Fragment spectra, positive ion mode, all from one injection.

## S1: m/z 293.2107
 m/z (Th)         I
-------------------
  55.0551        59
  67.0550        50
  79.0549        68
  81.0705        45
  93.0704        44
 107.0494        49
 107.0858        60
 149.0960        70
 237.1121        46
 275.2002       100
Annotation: Ion formula C18H29O3+; adduct and structure open. Likely class: Fatty Acyls. CE 27.5.
Fragment ions: 55.0551: C4H7+; 67.0550: C5H7+; 79.0549: C6H7+; 81.0705: C6H9+; 93.0704: C7H9+; 107.0494: C7H7O+; 107.0858: C8H11+; 149.0960: C10H13O+; 275.2002: C18H27O2+ (H2O lost)

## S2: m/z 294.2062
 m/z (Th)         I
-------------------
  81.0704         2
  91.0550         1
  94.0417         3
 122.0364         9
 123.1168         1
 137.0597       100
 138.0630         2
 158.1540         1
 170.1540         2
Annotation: Ion formula C17H28NO3+; adduct and structure open. CE 27.5.
Fragment ions: 137.0597: C8H9O2+

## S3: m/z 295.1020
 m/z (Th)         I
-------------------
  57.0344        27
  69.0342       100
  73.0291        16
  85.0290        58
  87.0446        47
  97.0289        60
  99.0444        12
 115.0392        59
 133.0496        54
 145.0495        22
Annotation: Ion formula C11H19O9+; adduct and structure open. CE 27.5.
Fragment ions: 57.0344: C3H5O+; 69.0342: C4H5O+; 73.0291: C3H5O2+; 85.0290: C4H5O2+; 87.0446: C4H7O2+; 97.0289: C5H5O2+; 99.0444: C5H7O2+; 115.0392: C5H7O3+; 133.0496: C5H9O4+; 145.0495: C6H9O4+

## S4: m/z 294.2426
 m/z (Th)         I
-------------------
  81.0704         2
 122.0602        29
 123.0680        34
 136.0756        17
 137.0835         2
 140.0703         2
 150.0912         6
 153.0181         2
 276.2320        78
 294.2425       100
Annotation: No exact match. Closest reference: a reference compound, CCCCCC(O)C=CCNc1ccc(OC)cc1 ([M+H]+ 264.1958), shifted by +30.0470 (+C2H6). Likely C18H31NO2, observed as [M+H]+. The formula is firmer than the structure. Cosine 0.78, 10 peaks. CE 27.5.
Fragment ions: 81.0704: C6H9+; 122.0602: C7H8NO+; 123.0680: C7H9NO+•; 136.0756: C8H10NO+; 150.0912: C9H12NO+; 276.2320: C18H30NO+ (H2O lost); 294.2425: precursor

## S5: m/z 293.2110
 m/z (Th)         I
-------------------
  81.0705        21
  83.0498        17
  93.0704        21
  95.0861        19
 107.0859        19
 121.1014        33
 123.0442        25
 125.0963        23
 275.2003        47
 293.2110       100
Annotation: Ion formula C18H29O3+; adduct and structure open. CE 27.5.
Fragment ions: 81.0705: C6H9+; 83.0498: C5H7O+; 93.0704: C7H9+; 95.0861: C7H11+; 107.0859: C8H11+; 121.1014: C9H13+; 123.0442: C7H7O2+; 125.0963: C8H13O+; 275.2003: C18H27O2+ (H2O lost); 293.2110: precursor

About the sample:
Species named by the depositors: Cheniella glauca
Acquired on: Q Exactive
Project: Reference metabolome of Cheniella glauca, several tissues, redundant spectra removed
